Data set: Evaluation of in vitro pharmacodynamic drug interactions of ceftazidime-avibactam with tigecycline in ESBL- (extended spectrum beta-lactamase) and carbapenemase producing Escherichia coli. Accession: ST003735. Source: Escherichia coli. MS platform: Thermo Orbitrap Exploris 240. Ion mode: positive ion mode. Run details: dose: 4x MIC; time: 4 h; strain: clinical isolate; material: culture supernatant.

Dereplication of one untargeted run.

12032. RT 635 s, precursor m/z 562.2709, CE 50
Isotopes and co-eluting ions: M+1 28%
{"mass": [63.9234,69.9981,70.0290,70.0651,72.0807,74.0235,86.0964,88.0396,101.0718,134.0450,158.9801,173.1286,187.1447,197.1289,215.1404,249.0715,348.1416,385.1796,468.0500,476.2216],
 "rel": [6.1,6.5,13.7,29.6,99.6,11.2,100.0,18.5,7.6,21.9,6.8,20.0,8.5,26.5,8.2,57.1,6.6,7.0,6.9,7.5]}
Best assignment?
Likely formula C23H39N5O11 ([M+H]+, ion C23H40N5O11+). Estimated probability 0.96.
Peak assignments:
- 70.0290: C3H4NO+
- 70.0651: C4H8N+
- 72.0807: C4H10N+
- 74.0235: C2H4NO2+
- 86.0964: C5H12N+
- 88.0396: C3H6NO2+
- 101.0718: C4H9N2O+
- 134.0450: C4H8NO4+
- 173.1286: C8H17N2O2+
- 187.1447: C9H19N2O2+
- 197.1289: C10H17N2O2+
- 249.0715: C8H13N2O7+

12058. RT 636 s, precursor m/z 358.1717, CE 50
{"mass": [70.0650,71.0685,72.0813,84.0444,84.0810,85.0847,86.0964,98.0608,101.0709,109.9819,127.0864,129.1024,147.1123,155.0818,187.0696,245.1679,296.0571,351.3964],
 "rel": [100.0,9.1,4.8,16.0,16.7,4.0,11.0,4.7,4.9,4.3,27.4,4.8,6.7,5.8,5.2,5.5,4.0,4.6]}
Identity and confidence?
Likely formula C14H23N5O6 ([M+H]+, ion C14H24N5O6+). Likely class: Polypeptides. Estimated probability 0.96.
Peak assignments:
- 70.0650: C4H8N+
- 72.0813: C4H10N+
- 84.0444: C4H6NO+
- 84.0810: C5H10N+
- 86.0964: C5H12N+
- 98.0608: C5H8NO+
- 101.0709: C4H9N2O+
- 127.0864: C6H11N2O+
- 129.1024: C6H13N2O+
- 147.1123: C6H15N2O2+
- 155.0818: C7H11N2O2+

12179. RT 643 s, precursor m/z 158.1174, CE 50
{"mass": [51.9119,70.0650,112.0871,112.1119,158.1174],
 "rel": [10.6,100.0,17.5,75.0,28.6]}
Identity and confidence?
Likely formula C8H15NO2 ([M+H]+, ion C8H16NO2+). Likely class: Carboxylic acids and derivatives. Estimated probability 0.91.
Possible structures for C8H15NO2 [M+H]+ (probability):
- 1-propylpyrrolidine-2-carboxylic acid, CCCN1CCCC1C(=O)O: 0.26
- 1-propan-2-ylpyrrolidine-2-carboxylic acid, CC(C)N1CCCC1C(=O)O: 0.04
- none of these: 0.70
Peak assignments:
- 70.0650: C4H8N+ (C4H8O2 lost)
- 112.1119: C7H14N+ (CH2O2 lost)
- 158.1174: C8H16NO2+ (precursor)

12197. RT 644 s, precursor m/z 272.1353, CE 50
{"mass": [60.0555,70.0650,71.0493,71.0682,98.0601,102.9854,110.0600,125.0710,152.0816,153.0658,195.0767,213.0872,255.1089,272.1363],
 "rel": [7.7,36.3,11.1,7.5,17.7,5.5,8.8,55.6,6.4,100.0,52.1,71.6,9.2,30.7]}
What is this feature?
Likely formula C10H17N5O4 ([M+H]+, ion C10H18N5O4+). Likely class: Carboxylic acids and derivatives. Estimated probability 0.98.
Possible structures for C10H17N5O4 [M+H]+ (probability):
- cyclo(L-arginyl-aspartyl), N=C(N)NCCCC1NC(=O)C(CC(=O)O)NC1=O: 0.39
- none of these: 0.61
Peak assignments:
- 70.0650: C4H8N+
- 71.0493: C4H7O+
- 98.0601: C5H8NO+
- 110.0600: C6H8NO+
- 125.0710: C6H9N2O+
- 152.0816: C7H10N3O+
- 153.0658: C7H9N2O2+
- 195.0767: C9H11N2O3+ (CH7N3O lost)
- 213.0872: C9H13N2O4+ (CH5N3 lost)
- 255.1089: C10H15N4O4+ (NH3 lost)
- 272.1363: C10H18N5O4+ (precursor)

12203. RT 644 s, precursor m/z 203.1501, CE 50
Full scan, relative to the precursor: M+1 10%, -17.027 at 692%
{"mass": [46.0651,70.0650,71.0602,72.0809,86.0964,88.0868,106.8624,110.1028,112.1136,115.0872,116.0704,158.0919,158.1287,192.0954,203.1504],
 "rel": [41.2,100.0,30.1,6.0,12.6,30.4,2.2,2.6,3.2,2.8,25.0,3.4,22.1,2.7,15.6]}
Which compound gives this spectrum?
Likely formula C8H18N4O2 ([M+H]+, ion C8H19N4O2+). Likely class: Carboxylic acids and derivatives. Estimated probability 0.99.
Peak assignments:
- 46.0651: C2H8N+
- 70.0650: C4H8N+
- 71.0602: C3H7N2+
- 72.0809: C4H10N+
- 86.0964: C5H12N+
- 88.0868: C3H10N3+
- 116.0704: C5H10NO2+ (C3H9N3 lost)
- 158.1287: C7H16N3O+ (CH3NO lost)
- 203.1504: C8H19N4O2+ (precursor)
